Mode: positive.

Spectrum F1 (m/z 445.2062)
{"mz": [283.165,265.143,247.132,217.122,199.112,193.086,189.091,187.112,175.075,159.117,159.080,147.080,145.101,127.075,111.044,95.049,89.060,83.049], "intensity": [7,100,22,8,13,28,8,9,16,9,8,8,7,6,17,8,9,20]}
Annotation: [M+H]+ of C21H32O10; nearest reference C12(C)COC(C)(CC(OC3OC(CO)C(O)C(O)C3O)C1)C2(O)C=CC(C)=CC(=O)O, or a close isomer. Eluted at 2.5 min.
Annotated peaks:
95.049 = C6H7O+
111.044 = C6H7O2+
145.101 = C11H13+
147.080 = C10H11O+
159.080 = C11H11O+
159.117 = C12H15+
175.075 = C11H11O2+
187.112 = C13H15O+
189.091 = C12H13O2+
193.086 = C11H13O3+
199.112 = C14H15O+
217.122 = C14H17O2+
247.132 = C15H19O3+
265.143 = C15H21O4+

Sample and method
Study organism: Homo sapiens
Instrument: Q Exactive
Study design: Surface swabs from homes were collected with ethanol-moistened swabs and extracted with ethanol to characterise the chemistry of the indoor human habitat. Runs are swab samples from surfaces plus solvent blanks.
Preparation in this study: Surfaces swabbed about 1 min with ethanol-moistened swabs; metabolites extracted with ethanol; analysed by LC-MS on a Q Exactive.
Material: surface swab
Setting: house
Extract: ethanol
Project: Homechem LCMS data
Keywords: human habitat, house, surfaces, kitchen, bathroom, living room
